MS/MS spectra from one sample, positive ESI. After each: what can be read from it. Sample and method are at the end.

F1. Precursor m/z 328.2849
184.1698	100	C11H22NO+ loss of C8H16O2
127.1119	61	C8H15O+
200.1647	56	C11H22NO2+ loss of C8H16O
167.1432	26	C11H19O+ loss of C8H19NO2
328.2867	25	C19H38NO3+ precursor
149.1327	24	C11H17+ loss of C8H21NO3
109.1013	23	C8H13+
95.0856	23	C7H11+
81.0701	21	C6H9+
147.1170	21	C11H15+ loss of C8H23NO3
85.0650	20	C5H9O+
311.2581	19	C19H35O3+ loss of NH3
165.1277	19	C11H17O+ loss of C8H21NO2
183.1383	18	C11H19O2+ loss of C8H19NO
Assignment: The ion is C19H38NO3+. Observed at 10.7 min.

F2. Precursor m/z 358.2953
172.1334	100	C9H18NO2+ loss of C11H22O2
173.1175	75	C9H17O3+ loss of C11H23NO
109.1014	67	C8H13+
154.1225	58	C9H16NO+
155.1068	53	C9H15O2+
156.1385	22	C9H18NO+
75.0444	19	C3H7O2+
95.0856	18	C7H11+
341.2128	15
139.1116	15	C9H15O+
81.0702	14	C6H9+
229.1438	13	C12H21O4+ loss of C8H19N
119.0857	12	C9H11+
93.0701	11	C7H9+
Assignment: The ion is C20H40NO4+. Observed at 10.6 min.

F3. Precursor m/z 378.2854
129.0183	100	C5H5O4+
185.0811	64	C9H13O4+ loss of C10H27NO2
297.2063	37	C17H29O4+ loss of C2H11NO2
99.0442	32	C5H7O2+
111.0442	30	C6H7O2+
161.0811	27	C7H13O4+
131.0703	27	C6H11O3+
143.0703	25	C7H11O3+
115.0755	19	C6H11O2+
129.0548	17	C6H9O3+
259.1539	16
149.1326	15	C11H17+
127.0756	15	C7H11O2+
167.1431	14	C11H19O+
Assignment: Likely formula C19H36O6 ([M+NH4]+, ion C19H40NO6+). Observed at 10.7 min.

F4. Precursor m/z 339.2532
113.0598	100	C6H9O2+
95.0492	97	C6H7O+
221.1539	53	C14H21O2+ loss of C6H14O2
239.1644	23	C14H23O3+ loss of C6H12O
121.1013	23	C9H13+
203.1433	15
185.1327	10	C14H17+ loss of C6H18O4
145.1013	7	C11H13+ loss of C9H22O4
109.1013	7	C8H13+
119.0856	6	C9H11+
161.1326	5	C12H17+ loss of C8H18O4
163.1118	5	C11H15O+ loss of C9H20O3
159.1170	5	C12H15+ loss of C8H20O4
127.1118	4
Assignment: Likely formula C20H34O4 ([M+H]+, ion C20H35O4+). Observed at 10.2 min.

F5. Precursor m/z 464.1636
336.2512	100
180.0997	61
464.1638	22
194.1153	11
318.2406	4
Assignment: Unassigned. Observed at 10.1 min.

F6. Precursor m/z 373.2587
111.0442	100	C6H7O2+
129.0547	68	C6H9O3+
115.0755	57	C6H11O2+
143.0704	47	C7H11O3+
161.0810	41	C7H13O4+
101.0598	27	C5H9O2+
83.0493	21	C5H7O+
181.1589	19	C12H21O+ loss of C8H16O5
163.1482	19	C12H19+
147.0657	18	C6H11O4+
81.0702	14	C6H9+
97.0648	11	C6H9O+
95.0858	11	C7H11+
107.0856	8	C8H11+
Assignment: Likely formula C20H36O6 ([M+H]+, ion C20H37O6+). Class: Fatty Acyls. Observed at 10.9 min.

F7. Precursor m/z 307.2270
289.2162	100	C19H29O2+ loss of H2O
265.1585	80
307.2266	78	C19H31O3+ precursor
177.1639	71	C13H21+ loss of C6H10O3
271.2057	70	C19H27O+ loss of 2 H2O
85.0651	61	C5H9O+
95.0857	60	C7H11+
109.1013	55	C8H13+ loss of C11H18O3
135.1169	47	C10H15+ loss of C9H16O3
243.2112	47	C18H27+ loss of CH2O2 + H2O
107.0856	46	C8H11+
90.9768	44
121.1012	41	C9H13+ loss of C10H18O3
145.1013	39	C11H13+ loss of C8H18O3
Assignment: The ion is C19H31O3+. Observed at 10.3 min.

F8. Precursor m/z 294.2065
221.1174	100	C13H17O3+ loss of C4H11N
203.1066	40
161.0965	30	C11H13O+ loss of C6H15NO2
165.0546	15	C9H9O3+ loss of C8H19N
89.0599	14
277.2158	12
179.1066	9	C11H15O2+ loss of C6H13NO
175.1121	8	C12H15O+ loss of C5H13NO2
184.8890	8
151.0964	8
87.0442	8	C4H7O2+
119.0857	6	C9H11+ loss of C8H17NO3
133.1011	6	C10H13+ loss of C7H15NO3
154.0947	6
Assignment: Tentative composition C17H28NO3+. This ion alone may not settle the call. Observed at 10.5 min.

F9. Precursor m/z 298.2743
141.1274	100	C9H17O+ loss of C9H19NO
298.2748	96	C18H36NO2+ precursor
81.0701	91	C6H9+
97.1013	86	C7H13+
119.0857	79	C9H11+ loss of C9H25NO2
263.2372	78	C18H31O+ loss of H2O + NH3
245.2265	74	C18H29+ loss of 2 H2O + NH3
83.0857	71	C6H11+
95.0856	61	C7H11+
123.1169	60	C9H15+ loss of C9H21NO2
111.1169	49	C8H15+ loss of C10H21NO2
109.1013	49	C8H13+ loss of C10H23NO2
281.2476	36	C18H33O2+ loss of NH3
253.2528	35	C17H33O+ loss of CH3NO
Assignment: The ion is C18H36NO2+. Observed at 10.6 min.

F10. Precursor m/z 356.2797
227.1279	100	C12H19O4+ loss of C8H19N
320.2564	93
165.0912	43	C10H13O2+ loss of C10H25NO2
121.0649	42	C8H9O+
221.1538	36
89.0598	22
83.0858	18	C6H11+
133.0860	15
129.0912	12	C7H13O2+
123.0804	11	C8H11O+
321.2426	10	C20H33O3+ loss of H2O + NH3
93.0700	8	C7H9+
203.1434	6
139.0755	6	C8H11O2+
Assignment: Likely formula C20H34O4 ([M+NH4]+, ion C20H38NO4+). Class: Benzene and substituted derivatives. Observed at 10.5 min.
Candidates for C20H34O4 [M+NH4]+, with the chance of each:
0.49 CC(C)(C)CC(C)(C)c1ccc(OCCOCCOCCO)cc1
0.51 something else

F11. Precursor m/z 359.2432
125.0962	100	C8H13O+
203.1278	91	C10H19O4+ loss of C9H16O2
189.1123	87	C9H17O4+ loss of C10H18O2
97.1013	51	C7H13+
83.0857	44	C6H11+
107.0855	38	C8H11+
111.0805	36	C7H11O+
153.0911	35	C9H13O2+
139.0756	34	C8H11O2+
139.1119	31	C9H15O+
135.0806	31	C9H11O+
95.0857	30	C7H11+
157.0861	28	C8H13O3+
109.1014	26	C8H13+
Assignment: Tentative composition C19H35O6+. Observed at 10.2 min.

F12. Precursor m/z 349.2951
89.0599	100
85.1014	49	C6H13+
103.0755	37	C5H11O2+
85.0650	15	C5H9O+
95.0856	13	C7H11+
173.1181	13	C9H17O3+ loss of C10H24O2
174.1208	13
87.0442	11	C4H7O2+
104.0787	10
131.1067	9	C7H15O2+
83.0858	8	C6H11+
159.1025	8	C8H15O3+ loss of C11H26O2
141.0908	7	C8H13O2+
160.1051	6
Assignment: Likely formula C19H40O5 ([M+H]+, ion C19H41O5+). Observed at 10.7 min.

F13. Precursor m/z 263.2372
263.2371	100	C18H31O+ precursor
95.0856	63	C7H11+ loss of C11H20O
81.0701	51	C6H9+ loss of C12H22O
109.1013	43	C8H13+ loss of C10H18O
245.2267	35	C18H29+ loss of H2O
123.1169	19	C9H15+ loss of C9H16O
121.1013	19	C9H13+ loss of C9H18O
93.0699	15	C7H9+ loss of C11H22O
133.1013	15	C10H13+ loss of C8H18O
161.1325	14	C12H17+ loss of C6H14O
107.0856	14	C8H11+ loss of C10H20O
147.1168	13	C11H15+ loss of C7H16O
119.0857	13	C9H11+ loss of C9H20O
149.1326	11	C11H17+ loss of C7H14O
Assignment: The ion is C18H31O+. Class: Fatty Acyls. Observed at 10.7 min.

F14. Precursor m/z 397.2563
397.2568	100	C20H38NaO6+ precursor
365.2303	47	C19H34NaO5+ loss of CH4O
379.3119	5
95.0856	3	C7H11+
353.2695	3
81.0701	2	C6H9+
109.1015	2	C8H13+
121.1014	2	C9H13+
107.0857	2	C8H11+
352.2882	2
89.0599	2	C4H9O2+
379.2675	2
119.0859	2
79.0545	2
Assignment: Likely formula C20H38O6 ([M+Na]+, ion C20H38NaO6+). Observed at 10.4 min.

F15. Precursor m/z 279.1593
125.0962	100	C8H13O+ loss of C8H10O3
203.1278	72	C10H19O4+ loss of C6H4
97.1013	70	C7H13+ loss of C9H10O4
107.0856	40	C8H11+ loss of C8H12O4
135.0805	28	C9H11O+ loss of C7H12O3
153.0911	25	C9H13O2+ loss of C7H10O2
83.0857	16	C6H11+ loss of C10H12O4
157.1225	10	C9H17O2+ loss of C7H6O2
93.0700	10	C7H9+ loss of C9H14O4
185.1173	9	C10H17O3+ loss of C6H6O
79.0544	8	C6H7+
81.0701	7	C6H9+ loss of C10H14O4
171.1017	5	C9H15O3+ loss of C7H8O
109.1013	5	C8H13+ loss of C8H10O4
Assignment: The ion is C16H23O4+. Observed at 10.3 min.

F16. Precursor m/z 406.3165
213.1488	100	C12H21O3+ loss of C9H23NO3
199.1330	36	C11H19O3+
95.0857	13	C7H11+
289.2011	13	C15H29O5+ loss of C6H15NO
81.0702	10	C6H9+
251.0074	8
137.0961	7	C9H13O+
131.1066	7	C7H15O2+
133.1015	6	C10H13+
389.1123	6
185.1176	6	C10H17O3+
143.0705	6	C7H11O3+
109.1013	6	C8H13+
111.0441	5	C6H7O2+
Assignment: The ion is C21H44NO6+. Observed at 10.6 min.

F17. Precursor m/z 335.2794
89.0599	100
133.0861	37
85.1014	22	C6H13+
195.1229	22	C8H19O5+ loss of C10H20
335.2802	7	C18H39O5+ precursor
177.1125	6
151.0968	5	C6H15O4+ loss of C12H24O
107.0704	5	C4H11O3+
83.0858	4
233.1540	4
95.0857	3
81.0701	3
264.2402	3
246.2301	3
Assignment: Likely formula C18H38O5 ([M+H]+, ion C18H39O5+). Class: Organooxygen compounds. Observed at 10.5 min.
Candidates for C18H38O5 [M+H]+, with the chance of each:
0.30 2-[2-[2-(2-decoxyethoxy)ethoxy]ethoxy]ethanol, CCCCCCCCCCOCCOCCOCCOCCO
0.07 2-[2-[2-[2-(3-methylnonoxy)ethoxy]ethoxy]ethoxy]ethanol, CCCCCCC(C)CCOCCOCCOCCOCCO
0.06 2-[2-[2-[2-(8-methylnonoxy)ethoxy]ethoxy]ethoxy]ethanol, CC(C)CCCCCCCOCCOCCOCCOCCO
0.03 2-[2-[2-[2-(7-methylnonoxy)ethoxy]ethoxy]ethoxy]ethanol, CCC(C)CCCCCCOCCOCCOCCOCCO
0.54 something else

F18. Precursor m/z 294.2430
170.1178	100	C9H16NO2+ loss of C9H16
277.2158	99	C18H29O2+ loss of NH3
107.0856	39	C8H11+ loss of C10H21NO2
89.0599	32
151.1117	30	C10H15O+ loss of C8H17NO
93.0701	28	C7H9+
171.1382	24	C10H19O2+ loss of C8H13N
81.0701	23	C6H9+
259.1694	23
151.0966	22
161.1327	21	C12H17+ loss of C6H15NO2
259.2057	20	C18H27O+ loss of H2O + NH3
95.0493	20	C6H7O+ loss of C12H25NO
125.0962	20	C8H13O+ loss of C10H19NO
Assignment: The ion is C18H32NO2+. Observed at 10.2 min.

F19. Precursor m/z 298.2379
81.0701	100	C6H9+
141.1274	93	C9H17O+ loss of C8H15NO2
97.1013	82	C7H13+
83.0857	73	C6H11+
119.0856	64	C9H11+ loss of C8H21NO3
95.0856	62	C7H11+
123.1169	60	C9H15+ loss of C8H17NO3
245.2266	58
263.2371	55
109.1013	51	C8H13+ loss of C9H19NO3
111.1169	44	C8H15+ loss of C9H17NO3
107.0856	35	C8H11+ loss of C9H21NO3
133.1012	32	C10H13+ loss of C7H19NO3
253.2527	27
Assignment: The ion is C17H32NO3+. Observed at 10.5 min.

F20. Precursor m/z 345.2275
111.0442	100	C6H7O2+
129.0547	60	C6H9O3+
115.0755	51	C6H11O2+
143.0704	43	C7H11O3+
153.1275	40	C10H17O+ loss of C8H16O5
161.0811	39	C7H13O4+ loss of C11H20O2
101.0598	24	C5H9O2+
135.1169	24	C10H15+
83.0494	18	C5H7O+
185.1538	16	C11H21O2+ loss of C7H12O4
147.0653	14	C6H11O4+ loss of C12H22O2
97.0649	14	C6H9O+
281.1748	10	C16H25O4+ loss of C2H8O2
107.0856	6	C8H11+
Assignment: Likely formula C18H32O6 ([M+H]+, ion C18H33O6+). Class: Fatty Acyls. Observed at 10.5 min.

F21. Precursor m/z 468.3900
89.0599	100
85.1014	45	C6H13+
229.2166	20	C14H29O2+
133.0860	19
186.1490	16	C10H20NO2+
451.3635	13	C24H51O7+ loss of NH3
154.1226	10	C9H16NO+
177.1123	9
131.1068	9	C7H15O2+
283.1756	9	C12H27O7+ loss of C12H27N
273.2427	7
87.0443	7	C4H7O2+
141.1640	6	C10H21+
83.0858	6	C6H11+
Assignment: Likely formula C24H50O7 ([M+NH4]+, ion C24H54NO7+). Class: Organooxygen compounds. Observed at 10.8 min.

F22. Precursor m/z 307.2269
153.0911	100	C9H13O2+ loss of C10H18O
163.0755	12	C10H11O2+ loss of C9H20O
147.0442	9	C9H7O2+ loss of C10H24O
81.0702	6	C6H9+
107.0856	5	C8H11+
119.0493	5	C8H7O+ loss of C11H24O2
131.0493	5	C9H7O+ loss of C10H24O2
135.0805	4
95.0857	4
93.0701	3
137.1326	3
109.0649	3
105.0699	3
103.0542	2
Assignment: The ion is C19H31O3+. Observed at 10.6 min.

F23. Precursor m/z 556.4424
173.1538	100	C10H21O2+
115.1118	52	C7H15O+
117.0911	44	C6H13O2+
89.0599	32	C4H9O2+
133.0858	21	C6H13O3+
101.0964	10	C6H13O+
175.1333	9	C9H19O3+
231.1958	9	C13H27O3+
177.1125	8	C8H17O4+
539.4122	7
85.1015	6	C6H13+
97.1014	5	C7H13+
95.0855	5	C7H11+
115.0753	4	C6H11O2+
Assignment: Likely formula C28H58O9 ([M+NH4]+, ion C28H62NO9+). Class: Organooxygen compounds. Observed at 10.7 min.

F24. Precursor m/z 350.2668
350.2655	100	C19H37NNaO3+ precursor
101.0598	29	C5H9O2+
129.0550	13	C6H9O3+
135.1168	12	C10H15+
171.1379	11	C10H19O2+ loss of C9H18NNaO
95.0856	11	C7H11+
315.2322	11
153.1271	10	C10H17O+ loss of C9H20NNaO2
81.0702	10	C6H9+
130.0578	10
102.0627	8
109.1008	8	C8H13+
185.1529	6	C11H21O2+ loss of C8H16NNaO
93.0696	6	C7H9+
Assignment: The ion is C19H37NNaO3+. This ion alone may not settle the call. Observed at 10.3 min.

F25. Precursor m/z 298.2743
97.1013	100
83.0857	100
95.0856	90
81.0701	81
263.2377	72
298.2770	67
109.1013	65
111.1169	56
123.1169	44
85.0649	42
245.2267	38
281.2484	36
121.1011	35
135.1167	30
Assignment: Not annotated. Observed at 10.4 min.

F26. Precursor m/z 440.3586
89.0598	100	C4H9O2+
133.0860	50	C6H13O3+
423.3320	24	C22H47O7+ loss of NH3
85.1013	22	C6H13+
283.1753	14	C12H27O7+ loss of C10H23N
177.1123	14	C8H17O4+
229.2164	8	C14H29O2+
273.2433	4
117.0911	3
83.0857	3
153.0910	3
163.0752	3
85.0651	3
141.1638	2
Assignment: Likely formula C22H46O7 ([M+NH4]+, ion C22H50NO7+). Class: Organooxygen compounds. Observed at 10.4 min.
Candidates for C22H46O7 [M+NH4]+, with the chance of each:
0.45 CCCCCCCCCCOCCOCCOCCOCCOCCOCCO
0.06 CC(C)CCCCCCCOCCOCCOCCOCCOCCOCCO
0.49 something else

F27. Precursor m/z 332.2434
111.0442	100	C6H7O2+
153.1276	96	C10H17O+ loss of C7H17NO4
91.0544	82	C7H7+
129.0547	71	C6H9O3+
283.1907	62	C16H27O4+ loss of CH7NO
135.1169	54	C10H15+ loss of C7H19NO5
171.1381	54	C10H19O2+ loss of C7H15NO3
240.2689	52
161.0811	48	C7H13O4+ loss of C10H21NO
113.0598	47	C6H9O2+
115.0755	45	C6H11O2+
143.0704	44	C7H11O3+ loss of C10H23NO2
95.0856	40	C7H11+
81.0701	39	C6H9+
Assignment: The ion is C17H34NO5+. Observed at 10.3 min.

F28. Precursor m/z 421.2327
421.2328	100	C18H39NaO7P+ precursor
146.9819	27	C2H5NaO4P+
321.1443	26	C12H27NaO6P+ loss of C6H12O
221.0552	8	C6H15NaO5P+
203.0444	5	C6H13NaO4P+
141.0893	2	C6H14NaO2+
95.0855	1
121.1011	1
123.0801	1
81.0701	1
109.1013	1
80.9480	1
119.0850	1
107.0854	1
Assignment: Likely formula C18H39O7P ([M+Na]+, ion C18H39NaO7P+). Class: Organic phosphoric acids and derivatives. Observed at 10.5 min.
Candidates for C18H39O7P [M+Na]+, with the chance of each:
0.17 Tri(butoxyethyl)phosphate, CCCCOCCOP(=O)(OCCOCCCC)OCCOCCCC
0.83 something else

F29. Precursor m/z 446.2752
429.2488	100	C22H37O8+ loss of NH3
215.1281	50	C11H19O4+
111.0442	17	C6H7O2+
129.0547	16	C6H9O3+
147.0653	9	C6H11O4+
101.0598	7	C5H9O2+
301.2012	5	C16H29O5+ loss of C6H11NO3
179.1069	4	C11H15O2+
197.1172	4	C11H17O3+
83.0493	3
283.1909	3
339.0456	3
107.0857	2
Assignment: The ion is C22H40NO8+. Observed at 10.4 min.

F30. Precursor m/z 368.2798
119.0857	100	C9H11+
273.2215	66	C19H29O+ loss of C2H9NO3
333.2425	59	C21H33O3+ loss of H2O + NH3
161.0817	43	C7H13O4+
107.0856	41	C8H11+
109.1015	36	C8H13+
81.0702	34	C6H9+
93.0699	34	C7H9+
143.0707	30	C7H11O3+
95.0855	29	C7H11+
133.1010	29	C10H13+
327.1942	27
121.1012	26	C9H13+
149.0597	22	C9H9O2+
Assignment: The ion is C21H38NO4+. Class: Prenol lipids. Observed at 10.5 min.

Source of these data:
Source given for the study: environmental samples
Mass spectrometer: Q Exactive
Material: reef water dissolved organic matter
Setting: coral reef
Study: Moorea2021 Diel PearlJam Recharge
MassIVE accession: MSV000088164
